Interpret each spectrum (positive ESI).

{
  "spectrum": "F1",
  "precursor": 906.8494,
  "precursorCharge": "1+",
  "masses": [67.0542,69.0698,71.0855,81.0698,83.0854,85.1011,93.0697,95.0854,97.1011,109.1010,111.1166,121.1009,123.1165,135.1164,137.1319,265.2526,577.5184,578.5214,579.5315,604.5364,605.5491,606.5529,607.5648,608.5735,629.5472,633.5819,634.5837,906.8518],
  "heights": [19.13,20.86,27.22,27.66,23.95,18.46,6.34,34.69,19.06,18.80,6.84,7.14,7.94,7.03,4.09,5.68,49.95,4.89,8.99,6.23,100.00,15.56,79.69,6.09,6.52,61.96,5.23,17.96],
  "label": ["C5H7+","C5H9+","C5H11+","C6H9+","C6H11+","C6H13+","C7H9+","C7H11+","C7H13+","C8H13+","C8H15+","","","C10H15+","C10H17+","C18H33O+","C37H69O4+","","C37H71O4+","","C39H73O4+","","C39H75O4+","","","C41H77O4+","","precursor"]
}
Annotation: Level 3: TG 54:1 | C57H108O6 | [M+NH4]+. Sum composition; the individual chains are not resolved. It comes off at 630 s. Collision energy 32.

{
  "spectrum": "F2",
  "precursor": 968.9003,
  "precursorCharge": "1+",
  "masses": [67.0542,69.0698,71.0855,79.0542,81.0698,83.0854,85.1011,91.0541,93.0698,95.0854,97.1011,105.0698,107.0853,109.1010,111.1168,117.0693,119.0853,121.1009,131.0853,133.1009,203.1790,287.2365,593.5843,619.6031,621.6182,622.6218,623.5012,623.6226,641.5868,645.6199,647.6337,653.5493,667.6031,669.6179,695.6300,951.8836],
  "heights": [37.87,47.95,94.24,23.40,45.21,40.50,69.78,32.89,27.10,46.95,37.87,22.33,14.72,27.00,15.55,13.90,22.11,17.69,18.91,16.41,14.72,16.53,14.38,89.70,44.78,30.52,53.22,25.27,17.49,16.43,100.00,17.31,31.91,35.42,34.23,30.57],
  "label": ["C5H7+","C5H9+","C5H11+","C6H7+","C6H9+","C6H11+","C6H13+","C7H7+","C7H9+","C7H11+","C7H13+","C8H9+","C8H11+","C8H13+","C8H15+","C9H9+","C9H11+","","C10H11+","C10H13+","C15H23+","C20H31O+","C39H77O3+","C41H79O3+","C41H81O3+","","","","C43H77O3+","C43H81O3+","C43H83O3+","","C45H79O3+","C45H81O3+","C47H83O3+",""]
}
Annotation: Ion formula C63H118NO5+; adduct and structure open. Another ion of the same compound would help confirm this. (p = 0.93). It comes off at 630 s. Collision energy 32.

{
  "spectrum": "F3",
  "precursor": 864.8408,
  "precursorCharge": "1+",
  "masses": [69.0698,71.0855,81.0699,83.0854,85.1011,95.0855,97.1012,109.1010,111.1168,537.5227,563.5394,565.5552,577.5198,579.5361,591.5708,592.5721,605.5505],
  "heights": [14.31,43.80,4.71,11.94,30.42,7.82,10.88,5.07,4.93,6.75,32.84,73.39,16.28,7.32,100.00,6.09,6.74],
  "label": ["C5H9+","C5H11+","C6H9+","C6H11+","C6H13+","C7H11+","C7H13+","C8H13+","C8H15+","C35H69O3+","C37H71O3+","C37H73O3+","","C37H71O4+","C39H75O3+","",""]
}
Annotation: C55H110NO5+; most likely C55H106O5 as [M+NH4]+. No structure assigned. Class: Glycerolipids. (p = 0.99). It comes off at 631 s. Collision energy 32.

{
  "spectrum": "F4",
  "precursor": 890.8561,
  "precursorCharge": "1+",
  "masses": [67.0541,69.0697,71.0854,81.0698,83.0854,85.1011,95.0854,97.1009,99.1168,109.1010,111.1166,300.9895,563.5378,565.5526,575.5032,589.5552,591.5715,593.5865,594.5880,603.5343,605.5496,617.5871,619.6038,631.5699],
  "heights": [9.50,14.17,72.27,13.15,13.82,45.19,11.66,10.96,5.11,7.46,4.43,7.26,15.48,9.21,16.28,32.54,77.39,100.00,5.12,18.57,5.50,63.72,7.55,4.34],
  "label": ["C5H7+","C5H9+","C5H11+","C6H9+","C6H11+","C6H13+","C7H11+","C7H13+","C7H15+","C8H13+","C8H15+","","C37H71O3+","C37H73O3+","","C39H73O3+","C39H75O3+","C39H77O3+","","","C39H73O4+","C41H77O3+","C41H79O3+",""]
}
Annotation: Tentative composition C57H112NO5+. It comes off at 631 s. Collision energy 32.

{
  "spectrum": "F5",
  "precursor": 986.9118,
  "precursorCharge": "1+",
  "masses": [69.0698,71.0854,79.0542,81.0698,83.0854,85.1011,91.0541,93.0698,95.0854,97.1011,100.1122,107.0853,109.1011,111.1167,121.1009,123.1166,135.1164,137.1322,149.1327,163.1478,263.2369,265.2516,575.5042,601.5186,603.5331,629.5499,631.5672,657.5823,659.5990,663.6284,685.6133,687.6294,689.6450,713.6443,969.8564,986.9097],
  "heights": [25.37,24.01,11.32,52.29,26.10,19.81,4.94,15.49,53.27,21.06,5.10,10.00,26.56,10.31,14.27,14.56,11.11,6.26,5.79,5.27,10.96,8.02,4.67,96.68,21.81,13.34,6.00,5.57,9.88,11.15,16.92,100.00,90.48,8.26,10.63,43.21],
  "label": ["C5H9+","C5H11+","C6H7+","C6H9+","C6H11+","C6H13+","C7H7+","C7H9+","C7H11+","C7H13+","C6H14N+","C8H11+","C8H13+","C8H15+","","","C10H15+","C10H17+","C11H17+","C12H19+","C18H31O+","C18H33O+","C37H67O4+","C39H69O4+","C39H71O4+","C41H73O4+","C41H75O4+","C43H77O4+","C43H79O4+","C43H83O4+","C45H81O4+","C45H83O4+","C45H85O4+","C47H85O4+","","precursor"]
}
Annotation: Level 3: TG 60:3 | C63H116O6 | [M+NH4]+. Sum composition; the individual chains are not resolved. It comes off at 632 s. Collision energy 32.

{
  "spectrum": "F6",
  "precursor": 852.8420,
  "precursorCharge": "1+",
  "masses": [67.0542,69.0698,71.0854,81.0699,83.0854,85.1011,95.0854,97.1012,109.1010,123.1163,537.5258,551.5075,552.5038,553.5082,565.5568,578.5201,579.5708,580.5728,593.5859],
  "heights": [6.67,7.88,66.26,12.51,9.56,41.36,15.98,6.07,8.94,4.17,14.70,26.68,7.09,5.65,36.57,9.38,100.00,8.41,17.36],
  "label": ["C5H7+","C5H9+","C5H11+","C6H9+","C6H11+","C6H13+","C7H11+","C7H13+","C8H13+","","C35H69O3+","","","","C37H73O3+","","C38H75O3+","","C39H77O3+"]
}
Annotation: Formula C54H106O5 ([M+NH4]+), rings plus double bonds: 2. No structure assigned. It comes off at 633 s. Collision energy 32.

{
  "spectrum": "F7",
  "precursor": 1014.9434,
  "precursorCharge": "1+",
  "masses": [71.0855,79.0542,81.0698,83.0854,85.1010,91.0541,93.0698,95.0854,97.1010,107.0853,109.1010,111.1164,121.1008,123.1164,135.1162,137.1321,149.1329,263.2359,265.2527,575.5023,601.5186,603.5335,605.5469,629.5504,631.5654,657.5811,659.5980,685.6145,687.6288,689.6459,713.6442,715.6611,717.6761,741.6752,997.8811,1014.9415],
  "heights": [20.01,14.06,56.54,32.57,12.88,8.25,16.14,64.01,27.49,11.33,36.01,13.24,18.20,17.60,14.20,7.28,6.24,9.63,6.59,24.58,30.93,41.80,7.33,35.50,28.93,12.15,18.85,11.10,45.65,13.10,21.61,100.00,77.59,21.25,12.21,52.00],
  "label": ["C5H11+","C6H7+","C6H9+","C6H11+","C6H13+","C7H7+","C7H9+","C7H11+","C7H13+","C8H11+","C8H13+","C8H15+","","","C10H15+","C10H17+","C11H17+","C18H31O+","C18H33O+","C37H67O4+","C39H69O4+","C39H71O4+","C39H73O4+","C41H73O4+","C41H75O4+","C43H77O4+","C43H79O4+","C45H81O4+","C45H83O4+","C45H85O4+","C47H85O4+","C47H87O4+","C47H89O4+","C49H89O4+","","precursor"]
}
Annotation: [M+NH4]+ of TG 62:3, C65H120O6 (rule-based lipid annotation). It comes off at 635 s. Collision energy 32.

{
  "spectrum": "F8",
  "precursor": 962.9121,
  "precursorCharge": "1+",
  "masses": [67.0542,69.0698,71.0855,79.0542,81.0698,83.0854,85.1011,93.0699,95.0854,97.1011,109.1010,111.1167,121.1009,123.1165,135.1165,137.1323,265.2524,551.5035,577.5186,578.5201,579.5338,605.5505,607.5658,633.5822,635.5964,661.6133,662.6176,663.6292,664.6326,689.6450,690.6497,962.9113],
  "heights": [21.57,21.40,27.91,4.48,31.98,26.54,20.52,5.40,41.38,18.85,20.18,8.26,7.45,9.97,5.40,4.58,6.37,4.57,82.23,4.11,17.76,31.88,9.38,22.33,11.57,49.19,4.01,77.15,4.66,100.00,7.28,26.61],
  "label": ["C5H7+","C5H9+","C5H11+","C6H7+","C6H9+","C6H11+","C6H13+","C7H9+","C7H11+","C7H13+","C8H13+","C8H15+","","","C10H15+","C10H17+","C18H33O+","C35H67O4+","C37H69O4+","","C37H71O4+","C39H73O4+","C39H75O4+","C41H77O4+","C41H79O4+","C43H81O4+","","C43H83O4+","","C45H85O4+","","precursor"]
}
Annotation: [M+NH4]+ of TG 58:1, C61H116O6 (rule-based lipid annotation). Only the total of carbons and double bonds is known. It comes off at 636 s. Collision energy 32.

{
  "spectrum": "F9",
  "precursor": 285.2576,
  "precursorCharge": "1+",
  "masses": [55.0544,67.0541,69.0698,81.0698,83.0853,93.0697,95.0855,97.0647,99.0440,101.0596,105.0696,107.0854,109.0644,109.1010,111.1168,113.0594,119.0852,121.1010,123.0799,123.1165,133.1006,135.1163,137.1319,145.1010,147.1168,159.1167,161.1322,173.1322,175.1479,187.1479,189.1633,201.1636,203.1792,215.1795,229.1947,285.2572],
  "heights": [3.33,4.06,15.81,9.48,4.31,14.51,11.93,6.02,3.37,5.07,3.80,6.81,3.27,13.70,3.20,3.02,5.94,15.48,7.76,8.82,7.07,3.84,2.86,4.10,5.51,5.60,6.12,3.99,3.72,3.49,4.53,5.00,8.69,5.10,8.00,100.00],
  "label": ["C4H7+","C5H7+","C5H9+","C6H9+","C6H11+","C7H9+ (C14H24 lost)","C7H11+ (C14H22 lost)","","","","C8H9+ (C13H24 lost)","C8H11+ (C13H22 lost)","","C8H13+ (C13H20 lost)","C8H15+ (C13H18 lost)","","C9H11+ (C12H22 lost)","","","","C10H13+ (C11H20 lost)","C10H15+ (C11H18 lost)","C10H17+ (C11H16 lost)","C11H13+ (C10H20 lost)","C11H15+ (C10H18 lost)","C12H15+ (C9H18 lost)","C12H17+ (C9H16 lost)","C13H17+ (C8H16 lost)","C13H19+ (C8H14 lost)","C14H19+ (C7H14 lost)","C14H21+ (C7H12 lost)","C15H21+ (C6H12 lost)","C15H23+ (C6H10 lost)","C16H23+ (C5H10 lost)","C17H25+ (C4H8 lost)","precursor"]
}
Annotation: Ion formula C21H33+; adduct and structure open. (p = 1.00). It comes off at 642 s. Collision energy 32.
Structure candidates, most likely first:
- 0.30 pregnanediol, CC(O)C1CCC2C3CCC4CC(O)CCC4(C)C3CCC12C as [M+H-2H2O]+
- 0.06 C=C1CCC(=CC=C2CCCC3(C)C(C)CCC23)CC1C as [M+H]+
- 0.03 bolasterone m, CC1CC2CC(O)CCC2(C)C2CCC3(C)C(CCC3(C)O)C12 as [M+H-2H2O]+
- 0.61 other

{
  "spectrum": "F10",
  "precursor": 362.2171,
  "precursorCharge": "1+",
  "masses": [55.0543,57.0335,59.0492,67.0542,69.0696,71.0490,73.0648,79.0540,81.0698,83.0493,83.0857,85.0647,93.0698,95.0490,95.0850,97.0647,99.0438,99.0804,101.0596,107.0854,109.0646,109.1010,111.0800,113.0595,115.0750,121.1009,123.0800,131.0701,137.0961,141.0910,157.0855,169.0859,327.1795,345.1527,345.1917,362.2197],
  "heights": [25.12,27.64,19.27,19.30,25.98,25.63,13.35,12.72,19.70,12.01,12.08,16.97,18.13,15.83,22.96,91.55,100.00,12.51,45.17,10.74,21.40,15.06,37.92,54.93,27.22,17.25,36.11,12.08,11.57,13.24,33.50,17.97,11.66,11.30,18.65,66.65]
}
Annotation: No annotation. It comes off at 644 s. Collision energy 32.

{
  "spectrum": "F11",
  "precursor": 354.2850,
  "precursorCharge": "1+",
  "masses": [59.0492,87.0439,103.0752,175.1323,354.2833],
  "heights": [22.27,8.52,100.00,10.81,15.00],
  "label": ["C3H7O+","C4H7O2+","C5H11O2+","C9H19O3+ (C8H21NO3 lost)","precursor"]
}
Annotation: C17H40NO6+; most likely C17H36O6 as [M+NH4]+. No structure assigned. Class: Organooxygen compounds. (p = 0.93). It comes off at 659 s. Collision energy 32.
Structure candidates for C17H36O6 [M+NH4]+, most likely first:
- 0.42 CCCCOCCOCCOCOCCOCCOCCCC
- 0.58 other

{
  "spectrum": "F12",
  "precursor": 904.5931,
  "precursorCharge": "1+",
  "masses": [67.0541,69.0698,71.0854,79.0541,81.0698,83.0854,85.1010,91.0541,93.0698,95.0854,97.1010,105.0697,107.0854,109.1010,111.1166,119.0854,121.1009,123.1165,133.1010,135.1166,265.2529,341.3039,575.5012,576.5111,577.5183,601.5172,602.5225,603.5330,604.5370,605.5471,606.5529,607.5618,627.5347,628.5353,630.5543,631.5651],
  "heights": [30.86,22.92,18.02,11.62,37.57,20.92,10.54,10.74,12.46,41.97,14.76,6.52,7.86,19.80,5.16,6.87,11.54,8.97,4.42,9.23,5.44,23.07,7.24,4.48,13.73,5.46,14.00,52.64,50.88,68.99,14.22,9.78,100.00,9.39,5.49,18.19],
  "label": ["C5H7+","C5H9+","C5H11+","C6H7+","C6H9+","C6H11+","C6H13+","C7H7+","C7H9+","C7H11+","C7H13+","C8H9+","C8H11+","C8H13+","C8H15+","C9H11+","","","C10H13+","C10H15+","C18H33O+","C21H41O3+","C37H67O4+","C33H71NO4P+","C37H69O4+","C39H69O4+","C35H73NO4P+","C39H71O4+","","C39H73O4+","","C39H75O4+","C41H71O4+","","C37H77NO4P+","C41H75O4+"]
}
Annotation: phosphatidylinositol; PI 38:4; C47H83O13P; [M+NH4]+. It comes off at 660 s. Collision energy 32.

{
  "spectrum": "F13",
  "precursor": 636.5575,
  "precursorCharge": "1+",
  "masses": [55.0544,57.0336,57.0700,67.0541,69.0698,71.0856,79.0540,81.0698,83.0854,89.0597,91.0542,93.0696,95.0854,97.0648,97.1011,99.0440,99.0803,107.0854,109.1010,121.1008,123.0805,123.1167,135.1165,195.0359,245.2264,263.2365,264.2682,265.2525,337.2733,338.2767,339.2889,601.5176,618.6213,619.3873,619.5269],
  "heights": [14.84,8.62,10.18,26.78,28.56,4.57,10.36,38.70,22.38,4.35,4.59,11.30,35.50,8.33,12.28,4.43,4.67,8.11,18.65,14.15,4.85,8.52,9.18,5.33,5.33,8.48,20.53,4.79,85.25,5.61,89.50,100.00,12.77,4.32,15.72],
  "label": ["C4H7+","C3H5O+","C4H9+","C5H7+","C5H9+","C5H11+","C6H7+","C6H9+","C6H11+","","C7H7+","C7H9+","C7H11+","C6H9O+","C7H13+","C5H7O2+","C6H11O+","C8H11+","C8H13+","","","","C10H15+","","C18H29+","C18H31O+","C18H34N+","C18H33O+","C21H37O3+","","C21H39O3+","C39H69O4+ (H2O + NH3 lost)","","","C39H71O5+ (NH3 lost)"]
}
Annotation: Ion formula C39H74NO5+; adduct and structure open. Class: Glycerolipids. (p = 1.00). It comes off at 663 s. Collision energy 32.

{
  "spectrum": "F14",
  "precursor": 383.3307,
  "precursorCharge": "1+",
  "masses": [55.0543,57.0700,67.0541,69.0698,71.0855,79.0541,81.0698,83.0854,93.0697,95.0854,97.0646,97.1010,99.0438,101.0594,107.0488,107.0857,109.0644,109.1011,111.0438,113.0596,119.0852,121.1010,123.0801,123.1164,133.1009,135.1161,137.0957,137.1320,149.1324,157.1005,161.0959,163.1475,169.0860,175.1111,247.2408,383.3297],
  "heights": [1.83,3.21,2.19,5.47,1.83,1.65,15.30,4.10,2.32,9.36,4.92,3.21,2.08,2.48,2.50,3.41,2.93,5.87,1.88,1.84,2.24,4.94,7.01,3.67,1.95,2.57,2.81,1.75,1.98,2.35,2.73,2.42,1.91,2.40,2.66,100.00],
  "label": ["C4H7+","C4H9+","C5H7+","C5H9+","C5H11+","C6H7+","C6H9+","C6H11+","C7H9+","C7H11+","C6H9O+","C7H13+","","","C7H7O+","C8H11+","C7H9O+","C8H13+","","","C9H11+","","","","C10H13+","C10H15+","C9H13O+","C10H17+","C11H17+","C12H13+","C11H13O+","C12H19+","","C12H15O+","C18H31+ (C9H12O lost)","precursor"]
}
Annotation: Ion formula C27H43O+; adduct and structure open. (p = 1.00). It comes off at 666 s. Collision energy 32.
Structure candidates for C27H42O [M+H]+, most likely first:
- 0.27 3,5-cholestadien-7-one, CC(C)CCCC(C)C1CCC2C3C(=O)C=C4C=CCCC4(C)C3CCC12C
- 0.10 CC(C)CCCC(C)C1CCC2C3C=CC4CC(=O)C=CC4(C)C3CCC12C
- 0.63 other

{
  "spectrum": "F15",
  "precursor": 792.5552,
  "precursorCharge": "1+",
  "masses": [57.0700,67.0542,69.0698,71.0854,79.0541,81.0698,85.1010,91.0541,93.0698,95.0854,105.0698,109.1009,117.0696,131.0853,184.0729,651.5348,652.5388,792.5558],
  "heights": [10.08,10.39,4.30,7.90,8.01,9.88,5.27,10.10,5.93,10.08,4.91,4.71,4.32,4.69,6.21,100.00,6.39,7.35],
  "label": ["C4H9+","C5H7+","C5H9+","C5H11+","C6H7+","C6H9+","C6H13+","C7H7+","C7H9+","C7H11+","C8H9+","C8H13+","C9H9+","C10H11+","C5H15NO4P+","C43H71O4+ (C2H8NO4P lost)","","precursor"]
}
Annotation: Ion formula C45H79NO8P+; adduct and structure open. Class: Glycerophospholipids. (p = 0.98). It comes off at 669 s. Collision energy 32.

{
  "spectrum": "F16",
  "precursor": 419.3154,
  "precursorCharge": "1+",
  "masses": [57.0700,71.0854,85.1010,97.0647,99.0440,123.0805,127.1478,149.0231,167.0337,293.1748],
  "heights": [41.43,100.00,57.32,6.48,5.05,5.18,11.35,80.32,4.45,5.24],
  "label": ["C4H9+","C5H11+","C6H13+","","","","","C8H5O3+","","C17H25O4+ (C9H18 lost)"]
}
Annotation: [M+H]+, C26H42O4, CC(C)CCCCCCOC(=O)c1ccccc1C(=O)OCCCCCCC(C)C, Diisononyl phthalate [level 2] Alternative with the same formula: Bis(3,5,5-trimethylhexyl) phthalate (CC(CCOC(=O)c1ccccc1C(=O)OCCC(C)CC(C)(C)C)CC(C)(C)C). Class: Benzene and substituted derivatives. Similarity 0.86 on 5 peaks. It comes off at 669 s. Collision energy 32.

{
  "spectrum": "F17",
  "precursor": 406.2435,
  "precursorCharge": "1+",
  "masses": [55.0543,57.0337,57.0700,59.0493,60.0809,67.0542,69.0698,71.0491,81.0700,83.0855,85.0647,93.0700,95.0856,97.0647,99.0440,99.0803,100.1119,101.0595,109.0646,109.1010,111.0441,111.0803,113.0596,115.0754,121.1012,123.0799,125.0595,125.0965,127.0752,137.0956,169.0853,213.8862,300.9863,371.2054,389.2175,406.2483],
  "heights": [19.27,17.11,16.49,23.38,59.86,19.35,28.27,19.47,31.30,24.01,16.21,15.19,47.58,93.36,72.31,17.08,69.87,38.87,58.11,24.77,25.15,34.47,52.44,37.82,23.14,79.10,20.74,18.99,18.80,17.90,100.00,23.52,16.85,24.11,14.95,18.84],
  "label": ["C4H7+","C3H5O+","C4H9+","C3H7O+","","C5H7+","C5H9+","C4H7O+","C6H9+","C6H11+","C5H9O+","C7H9+","C7H11+","C6H9O+","C5H7O2+","C6H11O+","","C5H9O2+","C7H9O+","C8H13+","C6H7O2+","C7H11O+","C6H9O2+","C6H11O2+","","","C7H9O2+","C8H13O+","C7H11O2+","C9H13O+","C9H13O3+","","","C19H31O7+ (H2O + NH3 lost)","C19H33O8+ (NH3 lost)",""]
}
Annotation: Ion formula C19H36NO8+; adduct and structure open. (p = 0.91). It comes off at 669 s. Collision energy 32.

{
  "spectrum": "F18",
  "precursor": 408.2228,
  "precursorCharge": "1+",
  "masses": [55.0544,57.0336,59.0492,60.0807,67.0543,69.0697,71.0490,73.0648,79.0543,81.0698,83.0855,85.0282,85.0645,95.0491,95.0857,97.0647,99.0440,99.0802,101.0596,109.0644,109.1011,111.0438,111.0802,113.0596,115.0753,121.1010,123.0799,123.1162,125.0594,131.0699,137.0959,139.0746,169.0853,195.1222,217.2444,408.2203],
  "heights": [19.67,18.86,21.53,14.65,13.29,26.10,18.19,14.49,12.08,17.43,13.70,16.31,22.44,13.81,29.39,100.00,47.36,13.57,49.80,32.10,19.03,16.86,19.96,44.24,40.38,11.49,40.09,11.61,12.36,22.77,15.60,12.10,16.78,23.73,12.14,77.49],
  "label": ["C4H7+","C3H5O+","C3H7O+","","C5H7+","C5H9+","C4H7O+","C4H9O+","C6H7+","C6H9+","C6H11+","C4H5O2+","C5H9O+","C6H7O+","C7H11+","C6H9O+","C5H7O2+","C6H11O+","C5H9O2+","C7H9O+","C8H13+","C6H7O2+","C7H11O+","C6H9O2+","C6H11O2+","","","","C7H9O2+","C6H11O3+","C9H13O+","C8H11O2+","C9H13O3+","C8H19O5+","","precursor"]
}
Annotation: C18H34NO9+; most likely C18H30O9 as [M+NH4]+. No structure assigned. (p = 0.97). It comes off at 678 s. Collision energy 32.

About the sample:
Organism: Mus musculus
MS platform: Thermo Q Exactive HF hybrid Orbitrap
Medium: standard chow diet
Material: liver
Dataset: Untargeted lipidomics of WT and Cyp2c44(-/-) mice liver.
